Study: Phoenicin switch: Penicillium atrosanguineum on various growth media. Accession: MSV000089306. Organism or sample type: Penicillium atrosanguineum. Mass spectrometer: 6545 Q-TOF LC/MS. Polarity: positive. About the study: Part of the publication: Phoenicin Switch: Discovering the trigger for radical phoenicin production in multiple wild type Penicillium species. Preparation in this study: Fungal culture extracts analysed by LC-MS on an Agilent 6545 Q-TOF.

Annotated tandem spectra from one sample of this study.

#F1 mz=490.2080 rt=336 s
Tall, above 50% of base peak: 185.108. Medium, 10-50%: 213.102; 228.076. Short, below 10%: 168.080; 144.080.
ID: Composition C26H28N5O5+; not identified further. Class: Diazanaphthalenes. (p = 1.00).
Annotated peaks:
  m/z 168.080 C12H10N+
  m/z 185.108 C12H13N2+
  m/z 213.102 C13H13N2O+
  m/z 228.076 C12H10N3O2+

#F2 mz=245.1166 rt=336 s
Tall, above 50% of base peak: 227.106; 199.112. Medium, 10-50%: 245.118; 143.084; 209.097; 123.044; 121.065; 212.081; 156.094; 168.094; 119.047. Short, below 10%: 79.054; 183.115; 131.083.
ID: Composition C15H17O3+; not identified further. (p = 1.00).
Annotated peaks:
  m/z 79.054 C6H7+ loss of C9H10O3
  m/z 121.065 C8H9O+ loss of C7H8O2
  m/z 123.044 C7H7O2+ loss of C8H10O
  m/z 156.094 C12H12+•
  m/z 168.094 C13H12+•
  m/z 199.112 C14H15O+ loss of CH2O2
  m/z 209.097 C15H13O+ loss of 2 H2O
  m/z 227.106 C15H15O2+ loss of H2O
  m/z 245.118 precursor

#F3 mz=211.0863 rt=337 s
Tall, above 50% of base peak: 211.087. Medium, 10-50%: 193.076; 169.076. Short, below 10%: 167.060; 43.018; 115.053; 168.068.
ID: Composition C13H11N2O+; not identified further. Class: Harmala alkaloids. (p = 1.00).
Annotated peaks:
  m/z 167.060 C11H7N2+ loss of C2H4O
  m/z 169.076 C11H9N2+ loss of C2H2O
  m/z 193.076 C13H9N2+ loss of H2O
  m/z 211.087 precursor

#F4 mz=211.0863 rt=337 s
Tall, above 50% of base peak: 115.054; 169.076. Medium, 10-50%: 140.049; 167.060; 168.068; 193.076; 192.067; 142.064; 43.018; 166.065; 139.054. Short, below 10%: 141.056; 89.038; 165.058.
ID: Composition C13H11N2O+; not identified further. (p = 1.00).
Annotated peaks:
  m/z 43.018 C2H3O+ loss of C11H8N2
  m/z 115.054 C9H7+ loss of C4H4N2O
  m/z 139.054 C11H7+ loss of C2H4N2O
  m/z 140.049 C10H6N+ loss of C3H5NO
  m/z 142.064 C10H8N+ loss of C3H3NO
  m/z 166.065 C12H8N+ loss of CH3NO
  m/z 167.060 C11H7N2+ loss of C2H4O
  m/z 168.068 C11H8N2+•
  m/z 169.076 C11H9N2+ loss of C2H2O
  m/z 192.067 C13H8N2+•
  m/z 193.076 C13H9N2+ loss of H2O

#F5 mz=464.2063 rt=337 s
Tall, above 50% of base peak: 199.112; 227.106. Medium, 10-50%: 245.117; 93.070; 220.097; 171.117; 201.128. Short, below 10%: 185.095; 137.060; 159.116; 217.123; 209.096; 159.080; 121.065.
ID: Composition C27H30NO6+; not identified further. (p = 0.99).
Annotated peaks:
  m/z 93.070 C7H9+
  m/z 121.065 C8H9O+
  m/z 137.060 C8H9O2+
  m/z 159.080 C11H11O+
  m/z 159.116 C12H15+
  m/z 171.117 C13H15+
  m/z 185.095 C13H13O+
  m/z 199.112 C14H15O+
  m/z 201.128 C14H17O+
  m/z 209.096 C15H13O+
  m/z 220.097 C12H14NO3+
  m/z 227.106 C15H15O2+
  m/z 245.117 C15H17O3+

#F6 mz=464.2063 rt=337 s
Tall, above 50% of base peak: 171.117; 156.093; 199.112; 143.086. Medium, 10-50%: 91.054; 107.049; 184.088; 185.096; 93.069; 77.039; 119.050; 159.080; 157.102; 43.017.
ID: Tentative composition C27H30NO6+. (p = 0.84).
Annotated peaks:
  m/z 43.017 C2H3O+
  m/z 77.039 C6H5+
  m/z 91.054 C7H7+
  m/z 93.069 C7H9+
  m/z 107.049 C7H7O+
  m/z 119.050 C8H7O+
  m/z 143.086 C11H11+
  m/z 156.093 C12H12+•
  m/z 157.102 C12H13+
  m/z 159.080 C11H11O+
  m/z 171.117 C13H15+
  m/z 184.088 C13H12O+•
  m/z 185.096 C13H13O+
  m/z 199.112 C14H15O+

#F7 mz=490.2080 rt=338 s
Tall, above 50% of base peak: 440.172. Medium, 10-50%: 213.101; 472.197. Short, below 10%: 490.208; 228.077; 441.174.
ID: C26H28N5O5+; most likely C26H27N5O5 as [M+H]+. No structure assigned. Class: Diazanaphthalenes. (p = 0.97).
Chance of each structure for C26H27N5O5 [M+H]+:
  COC1(C)N=C(O)C(CC2(O)c3ccccc3N3C(=O)C(C)(C)NC32)n2c1nc1ccccc1c2=O (in silico): 21%
  something else: 79%
Annotated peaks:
  m/z 213.101 C13H13N2O+
  m/z 228.077 C12H10N3O2+
  m/z 440.172 C25H22N5O3+ loss of CH6O2
  m/z 472.197 C26H26N5O4+ loss of H2O
  m/z 490.208 precursor

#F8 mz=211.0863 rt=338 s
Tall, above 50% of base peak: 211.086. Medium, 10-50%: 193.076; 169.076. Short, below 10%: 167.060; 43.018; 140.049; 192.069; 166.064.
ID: Composition C13H11N2O+; not identified further. Class: Harmala alkaloids. (p = 1.00).
Annotated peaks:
  m/z 43.018 C2H3O+ loss of C11H8N2
  m/z 167.060 C11H7N2+ loss of C2H4O
  m/z 169.076 C11H9N2+ loss of C2H2O
  m/z 193.076 C13H9N2+ loss of H2O
  m/z 211.086 precursor

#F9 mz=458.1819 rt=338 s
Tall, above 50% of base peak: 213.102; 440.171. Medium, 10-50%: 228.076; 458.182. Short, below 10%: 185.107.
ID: Composition C25H24N5O4+; not identified further. (p = 1.00).
Annotated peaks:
  m/z 213.102 C13H13N2O+
  m/z 228.076 C12H10N3O2+
  m/z 440.171 C25H22N5O3+ loss of H2O
  m/z 458.182 precursor

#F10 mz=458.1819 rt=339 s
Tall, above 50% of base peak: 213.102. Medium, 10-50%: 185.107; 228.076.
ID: Composition C25H24N5O4+; not identified further. Class: Diazanaphthalenes. (p = 1.00).
Annotated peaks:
  m/z 185.107 C12H13N2+
  m/z 213.102 C13H13N2O+
  m/z 228.076 C12H10N3O2+

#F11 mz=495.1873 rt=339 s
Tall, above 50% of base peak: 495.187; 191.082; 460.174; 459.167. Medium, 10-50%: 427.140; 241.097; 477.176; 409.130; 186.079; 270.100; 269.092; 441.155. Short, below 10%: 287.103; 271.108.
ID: C25H27N4O7+; most likely C25H26N4O7 as [M+H]+. No structure assigned. Class: Carboxylic acids and derivatives. (p = 0.97).
Annotated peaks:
  m/z 186.079 C11H10N2O+•
  m/z 191.082 C10H11N2O2+
  m/z 241.097 C14H13N2O2+
  m/z 269.092 C15H13N2O3+
  m/z 270.100 C15H14N2O3+•
  m/z 271.108 C15H15N2O3+
  m/z 287.103 C15H15N2O4+
  m/z 409.130 C24H17N4O3+ loss of CH10O4
  m/z 427.140 C24H19N4O4+ loss of CH8O3
  m/z 441.155 C25H21N4O4+ loss of 3 H2O
  m/z 459.167 C25H23N4O5+ loss of 2 H2O
  m/z 460.174 C25H24N4O5+•
  m/z 477.176 C25H25N4O6+ loss of H2O
  m/z 495.187 precursor

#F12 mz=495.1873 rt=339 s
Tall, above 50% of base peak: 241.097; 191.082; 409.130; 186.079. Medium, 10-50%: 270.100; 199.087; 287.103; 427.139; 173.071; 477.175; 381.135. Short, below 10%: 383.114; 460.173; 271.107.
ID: C25H27N4O7+; most likely C25H26N4O7 as [M+H]+. No structure assigned. Class: Carboxylic acids and derivatives. (p = 0.99).
Chance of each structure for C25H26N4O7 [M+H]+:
  COC(=O)C(CC1(O)c2ccccc2N2C(=O)C(C)N(O)C21)n1c(C(C)O)nc2ccccc2c1=O (in silico): 21%
  something else: 79%
Annotated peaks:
  m/z 173.071 C10H9N2O+
  m/z 186.079 C11H10N2O+•
  m/z 191.082 C10H11N2O2+
  m/z 199.087 C12H11N2O+
  m/z 241.097 C14H13N2O2+
  m/z 270.100 C15H14N2O3+•
  m/z 271.107 C15H15N2O3+
  m/z 287.103 C15H15N2O4+
  m/z 383.114 C22H15N4O3+ loss of C3H12O4
  m/z 427.139 C24H19N4O4+ loss of CH8O3
  m/z 477.175 C25H25N4O6+ loss of H2O

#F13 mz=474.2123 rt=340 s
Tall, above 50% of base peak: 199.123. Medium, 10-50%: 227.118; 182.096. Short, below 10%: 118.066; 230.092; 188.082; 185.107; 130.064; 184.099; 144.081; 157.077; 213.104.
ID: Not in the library, but it fragments like Fumiquinazoline a (CC1NC2N(C1=O)c1ccccc1C2(O)CC1C(=O)NC(C)c2nc3ccccc3c(=O)n21) offset by +28.0313 = +C2H4. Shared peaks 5, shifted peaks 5. Formula C26H27N5O4, [M+H]+. The formula is firmer than the structure.
Annotated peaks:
  m/z 118.066 C8H8N+
  m/z 130.064 C9H8N+
  m/z 144.081 C10H10N+
  m/z 182.096 C13H12N+
  m/z 188.082 C10H10N3O+
  m/z 199.123 C13H15N2+
  m/z 227.118 C14H15N2O+
  m/z 230.092 C12H12N3O2+

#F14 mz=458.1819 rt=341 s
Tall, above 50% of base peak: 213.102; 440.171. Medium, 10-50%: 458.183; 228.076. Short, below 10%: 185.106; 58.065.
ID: Composition C25H24N5O4+; not identified further. Class: Diazanaphthalenes. (p = 1.00).
Annotated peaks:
  m/z 213.102 C13H13N2O+
  m/z 228.076 C12H10N3O2+
  m/z 440.171 C25H22N5O3+ loss of H2O
  m/z 458.183 precursor

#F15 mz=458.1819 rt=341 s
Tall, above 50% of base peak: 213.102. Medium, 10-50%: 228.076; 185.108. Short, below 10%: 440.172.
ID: Composition C25H24N5O4+; not identified further. Class: Diazanaphthalenes. (p = 1.00).
Annotated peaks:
  m/z 185.108 C12H13N2+
  m/z 213.102 C13H13N2O+
  m/z 228.076 C12H10N3O2+

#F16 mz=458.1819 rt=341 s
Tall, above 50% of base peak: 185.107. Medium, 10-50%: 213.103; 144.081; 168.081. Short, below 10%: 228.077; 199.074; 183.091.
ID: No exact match. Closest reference: BRD-K35234321-001-01-9, CC1C(=O)N2c3ccccc3C3(O)CC4C(=O)NC(C)(c5nc6ccccc6c(=O)n54)N1C23 ([M+H]+ 444.1666), shifted by +14.0157 (+CH2). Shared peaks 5, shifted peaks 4. Likely C25H23N5O4, observed as [M+H]+. Reads as one more CH2 (methylated form or homolog). The scaffold is a hypothesis.
Annotated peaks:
  m/z 144.081 C10H10N+
  m/z 168.081 C12H10N+
  m/z 183.091 C12H11N2+
  m/z 185.107 C12H13N2+
  m/z 213.103 C13H13N2O+
  m/z 228.077 C12H10N3O2+

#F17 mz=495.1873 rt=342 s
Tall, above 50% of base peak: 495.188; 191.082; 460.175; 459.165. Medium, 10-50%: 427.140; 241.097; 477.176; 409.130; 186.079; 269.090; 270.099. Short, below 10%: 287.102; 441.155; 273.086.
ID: C25H27N4O7+; most likely C25H26N4O7 as [M+H]+. No structure assigned. Class: Carboxylic acids and derivatives. (p = 0.97).
Annotated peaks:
  m/z 186.079 C11H10N2O+•
  m/z 191.082 C10H11N2O2+
  m/z 241.097 C14H13N2O2+
  m/z 270.099 C15H14N2O3+•
  m/z 273.086 C14H13N2O4+
  m/z 287.102 C15H15N2O4+
  m/z 409.130 C24H17N4O3+ loss of CH10O4
  m/z 427.140 C24H19N4O4+ loss of CH8O3
  m/z 441.155 C25H21N4O4+ loss of 3 H2O
  m/z 459.165 C25H23N4O5+ loss of 2 H2O
  m/z 460.175 C25H24N4O5+•
  m/z 477.176 C25H25N4O6+ loss of H2O
  m/z 495.188 precursor

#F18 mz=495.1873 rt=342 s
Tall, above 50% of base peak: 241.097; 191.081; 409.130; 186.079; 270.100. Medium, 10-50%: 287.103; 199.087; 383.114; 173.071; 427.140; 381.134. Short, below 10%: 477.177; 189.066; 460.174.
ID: C25H27N4O7+; most likely C25H26N4O7 as [M+H]+. No structure assigned. Class: Carboxylic acids and derivatives. (p = 0.99).
Chance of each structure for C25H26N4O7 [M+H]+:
  COC(=O)C(CC1(O)c2ccccc2N2C(=O)C(C)N(O)C21)n1c(C(C)O)nc2ccccc2c1=O (in silico): 21%
  something else: 79%
Annotated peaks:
  m/z 173.071 C10H9N2O+
  m/z 186.079 C11H10N2O+•
  m/z 189.066 C10H9N2O2+
  m/z 191.081 C10H11N2O2+
  m/z 241.097 C14H13N2O2+
  m/z 270.100 C15H14N2O3+•
  m/z 287.103 C15H15N2O4+
  m/z 383.114 C22H15N4O3+ loss of C3H12O4
  m/z 427.140 C24H19N4O4+ loss of CH8O3
  m/z 477.177 C25H25N4O6+ loss of H2O

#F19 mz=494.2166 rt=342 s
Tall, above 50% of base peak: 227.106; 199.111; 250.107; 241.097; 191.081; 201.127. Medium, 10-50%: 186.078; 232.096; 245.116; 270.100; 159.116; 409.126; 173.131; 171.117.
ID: Composition C28H32NO7+; not identified further. (p = 0.91).
Annotated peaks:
  m/z 159.116 C12H15+
  m/z 171.117 C13H15+
  m/z 173.131 C13H17+
  m/z 199.111 C14H15O+
  m/z 201.127 C14H17O+
  m/z 227.106 C15H15O2+
  m/z 232.096 C13H14NO3+
  m/z 245.116 C15H17O3+
  m/z 250.107 C13H16NO4+

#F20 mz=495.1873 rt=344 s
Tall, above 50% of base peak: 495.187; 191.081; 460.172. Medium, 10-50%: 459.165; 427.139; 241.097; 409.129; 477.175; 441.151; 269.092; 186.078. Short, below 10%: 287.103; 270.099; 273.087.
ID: C25H27N4O7+; most likely C25H26N4O7 as [M+H]+. No structure assigned. Class: Carboxylic acids and derivatives. (p = 0.97).
Annotated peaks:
  m/z 186.078 C11H10N2O+•
  m/z 191.081 C10H11N2O2+
  m/z 241.097 C14H13N2O2+
  m/z 269.092 C15H13N2O3+
  m/z 270.099 C15H14N2O3+•
  m/z 273.087 C14H13N2O4+
  m/z 287.103 C15H15N2O4+
  m/z 427.139 C24H19N4O4+ loss of CH8O3
  m/z 441.151 C22H23N3O7+•
  m/z 459.165 C25H23N4O5+ loss of 2 H2O
  m/z 460.172 C25H24N4O5+•
  m/z 477.175 C25H25N4O6+ loss of H2O
  m/z 495.187 precursor

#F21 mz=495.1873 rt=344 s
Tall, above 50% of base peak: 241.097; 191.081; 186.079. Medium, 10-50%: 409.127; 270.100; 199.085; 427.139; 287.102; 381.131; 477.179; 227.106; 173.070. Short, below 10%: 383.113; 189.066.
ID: C25H27N4O7+; most likely C25H26N4O7 as [M+H]+. No structure assigned. Class: Carboxylic acids and derivatives. (p = 0.98).
Chance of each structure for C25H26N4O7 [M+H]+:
  COC(=O)C(CC1(O)c2ccccc2N2C(=O)C(C)N(O)C21)n1c(C(C)O)nc2ccccc2c1=O (in silico): 21%
  something else: 79%
Annotated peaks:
  m/z 173.070 C10H9N2O+
  m/z 186.079 C11H10N2O+•
  m/z 189.066 C10H9N2O2+
  m/z 191.081 C10H11N2O2+
  m/z 227.106 C15H15O2+
  m/z 241.097 C14H13N2O2+
  m/z 270.100 C15H14N2O3+•
  m/z 287.102 C15H15N2O4+
  m/z 381.131 C20H19N3O5+•
  m/z 427.139 C24H19N4O4+ loss of CH8O3
  m/z 477.179 C25H25N4O6+ loss of H2O

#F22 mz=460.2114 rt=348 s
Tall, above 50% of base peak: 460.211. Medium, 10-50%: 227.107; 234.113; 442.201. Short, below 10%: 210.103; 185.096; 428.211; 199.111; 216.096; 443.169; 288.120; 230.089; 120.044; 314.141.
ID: Composition C28H30NO5+; not identified further. (p = 0.96).
Annotated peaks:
  m/z 120.044 C7H6NO+
  m/z 185.096 C13H13O+
  m/z 199.111 C14H15O+
  m/z 210.103 C15H14O+•
  m/z 227.107 C15H15O2+
  m/z 234.113 C13H16NO3+
  m/z 442.201 C28H28NO4+ loss of H2O
  m/z 460.211 precursor

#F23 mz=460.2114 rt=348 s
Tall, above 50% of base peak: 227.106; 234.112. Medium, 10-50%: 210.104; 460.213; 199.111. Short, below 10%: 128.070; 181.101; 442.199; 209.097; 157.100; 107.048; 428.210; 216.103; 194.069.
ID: Composition C28H30NO5+; not identified further. (p = 0.96).
Annotated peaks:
  m/z 107.048 C7H7O+
  m/z 128.070 C6H10NO2+
  m/z 181.101 C14H13+
  m/z 199.111 C14H15O+
  m/z 210.104 C15H14O+•
  m/z 216.103 C13H14NO2+
  m/z 227.106 C15H15O2+
  m/z 234.112 C13H16NO3+
  m/z 442.199 C28H28NO4+ loss of H2O
  m/z 460.213 precursor

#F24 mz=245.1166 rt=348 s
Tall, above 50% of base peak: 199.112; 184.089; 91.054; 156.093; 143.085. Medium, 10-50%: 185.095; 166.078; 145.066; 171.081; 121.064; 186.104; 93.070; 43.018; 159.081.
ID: Composition C15H17O3+; not identified further. (p = 1.00).
Annotated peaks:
  m/z 43.018 C2H3O+
  m/z 91.054 C7H7+ loss of C8H10O3
  m/z 93.070 C7H9+ loss of C8H8O3
  m/z 121.064 C8H9O+ loss of C7H8O2
  m/z 143.085 C11H11+ loss of C4H6O3
  m/z 145.066 C10H9O+ loss of C5H8O2
  m/z 156.093 C12H12+•
  m/z 166.078 C13H10+•
  m/z 171.081 C12H11O+ loss of C3H6O2
  m/z 184.089 C13H12O+•
  m/z 185.095 C13H13O+ loss of C2H4O2
  m/z 186.104 C13H14O+•
  m/z 199.112 C14H15O+ loss of CH2O2

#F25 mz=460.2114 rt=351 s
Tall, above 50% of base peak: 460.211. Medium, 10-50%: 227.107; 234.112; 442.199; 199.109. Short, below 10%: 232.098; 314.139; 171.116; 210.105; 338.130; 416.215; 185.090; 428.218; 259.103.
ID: Composition C28H30NO5+; not identified further. (p = 0.92).
Annotated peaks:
  m/z 171.116 C13H15+
  m/z 227.107 C15H15O2+
  m/z 234.112 C13H16NO3+
  m/z 314.139 C18H20NO4+ loss of C10H10O
  m/z 338.130 C24H18O2+•
  m/z 442.199 C28H28NO4+ loss of H2O
  m/z 460.211 precursor

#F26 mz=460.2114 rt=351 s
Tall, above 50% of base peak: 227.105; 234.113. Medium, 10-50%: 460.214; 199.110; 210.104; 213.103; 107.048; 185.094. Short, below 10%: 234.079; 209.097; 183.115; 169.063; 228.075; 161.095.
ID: Composition C28H30NO5+; not identified further. (p = 0.96).
Annotated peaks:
  m/z 107.048 C7H7O+
  m/z 161.095 C11H13O+
  m/z 209.097 C15H13O+
  m/z 210.104 C15H14O+•
  m/z 227.105 C15H15O2+
  m/z 234.113 C13H16NO3+
  m/z 460.214 precursor

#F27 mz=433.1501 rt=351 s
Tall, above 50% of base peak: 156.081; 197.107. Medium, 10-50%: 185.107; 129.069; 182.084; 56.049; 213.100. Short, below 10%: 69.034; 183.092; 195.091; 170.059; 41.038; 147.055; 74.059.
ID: Composition C23H21N4O5+; not identified further. Class: Carboxylic acids and derivatives. (p = 1.00).
Annotated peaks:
  m/z 41.038 C3H5+
  m/z 56.049 C3H6N+
  m/z 69.034 C4H5O+
  m/z 74.059 C3H8NO+
  m/z 129.069 C10H9+
  m/z 147.055 C8H7N2O+
  m/z 156.081 C11H10N+
  m/z 182.084 C12H10N2+•
  m/z 183.092 C12H11N2+
  m/z 185.107 C12H13N2+
  m/z 195.091 C13H11N2+
  m/z 197.107 C13H13N2+

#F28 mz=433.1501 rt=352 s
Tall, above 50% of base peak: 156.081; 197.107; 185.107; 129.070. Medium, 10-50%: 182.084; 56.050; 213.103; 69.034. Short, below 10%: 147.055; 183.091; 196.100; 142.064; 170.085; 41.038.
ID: Composition C23H21N4O5+; not identified further. Class: Carboxylic acids and derivatives. (p = 1.00).
Annotated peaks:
  m/z 41.038 C3H5+
  m/z 56.050 C3H6N+
  m/z 69.034 C4H5O+
  m/z 129.070 C10H9+
  m/z 142.064 C10H8N+
  m/z 147.055 C8H7N2O+
  m/z 156.081 C11H10N+
  m/z 182.084 C12H10N2+•
  m/z 183.091 C12H11N2+
  m/z 185.107 C12H13N2+
  m/z 197.107 C13H13N2+
  m/z 213.103 C13H13N2O+

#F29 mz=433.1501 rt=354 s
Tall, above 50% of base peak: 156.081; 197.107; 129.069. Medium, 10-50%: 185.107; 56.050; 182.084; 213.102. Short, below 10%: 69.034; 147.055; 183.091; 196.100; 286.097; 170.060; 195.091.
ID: Composition C23H21N4O5+; not identified further. Class: Carboxylic acids and derivatives. (p = 1.00).
Annotated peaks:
  m/z 56.050 C3H6N+
  m/z 69.034 C4H5O+
  m/z 129.069 C10H9+
  m/z 147.055 C8H7N2O+
  m/z 156.081 C11H10N+
  m/z 170.060 C11H8NO+
  m/z 182.084 C12H10N2+•
  m/z 183.091 C12H11N2+
  m/z 185.107 C12H13N2+
  m/z 195.091 C13H11N2+
  m/z 197.107 C13H13N2+
  m/z 213.102 C13H13N2O+
  m/z 286.097 C18H12N3O+ loss of C5H9NO4

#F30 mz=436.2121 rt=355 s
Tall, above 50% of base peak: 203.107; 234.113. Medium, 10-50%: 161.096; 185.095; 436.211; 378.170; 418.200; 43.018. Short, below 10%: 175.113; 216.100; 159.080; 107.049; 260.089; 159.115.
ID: Composition C26H30NO5+; not identified further. (p = 0.99).
Annotated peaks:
  m/z 43.018 C2H3O+
  m/z 107.049 C7H7O+
  m/z 159.080 C11H11O+
  m/z 161.096 C11H13O+
  m/z 175.113 C12H15O+
  m/z 185.095 C13H13O+
  m/z 203.107 C13H15O2+
  m/z 234.113 C13H16NO3+
  m/z 378.170 C23H24NO4+ loss of C3H6O
  m/z 418.200 C26H28NO4+ loss of H2O
  m/z 436.211 precursor

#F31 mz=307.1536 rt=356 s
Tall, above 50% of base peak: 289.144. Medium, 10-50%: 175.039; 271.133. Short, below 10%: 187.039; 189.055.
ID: C17H23O5+; most likely C17H22O5 as [M+H]+. No structure assigned. (p = 0.96).
Annotated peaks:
  m/z 175.039 C10H7O3+ loss of C7H16O2
  m/z 271.133 C17H19O3+ loss of 2 H2O
  m/z 289.144 C17H21O4+ loss of H2O

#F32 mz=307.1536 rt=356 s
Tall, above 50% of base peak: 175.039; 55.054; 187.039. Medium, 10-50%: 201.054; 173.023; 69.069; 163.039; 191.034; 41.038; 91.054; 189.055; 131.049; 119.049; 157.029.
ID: C17H23O5+; most likely C17H22O5 as [M+H]+. No structure assigned. (p = 0.93).
Chance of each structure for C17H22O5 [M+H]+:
  CCCCCCCC1CC2=CC(=O)C(C(=O)O)=C(O)C2=CO1: 15%
  something else: 85%
Annotated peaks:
  m/z 41.038 C3H5+
  m/z 55.054 C4H7+
  m/z 69.069 C5H9+
  m/z 91.054 C7H7+
  m/z 119.049 C8H7O+ loss of C9H16O4
  m/z 131.049 C9H7O+ loss of C8H16O4
  m/z 163.039 C9H7O3+ loss of C8H16O2
  m/z 175.039 C10H7O3+ loss of C7H16O2
  m/z 189.055 C11H9O3+ loss of C6H14O2
  m/z 191.034 C10H7O4+ loss of C7H16O

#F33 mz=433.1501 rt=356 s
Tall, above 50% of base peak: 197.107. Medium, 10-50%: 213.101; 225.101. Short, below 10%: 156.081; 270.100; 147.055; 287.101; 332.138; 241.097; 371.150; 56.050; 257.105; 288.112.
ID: Composition C23H21N4O5+; not identified further. Class: Carboxylic acids and derivatives. (p = 1.00).
Annotated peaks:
  m/z 147.055 C8H7N2O+
  m/z 156.081 C11H10N+
  m/z 197.107 C13H13N2+
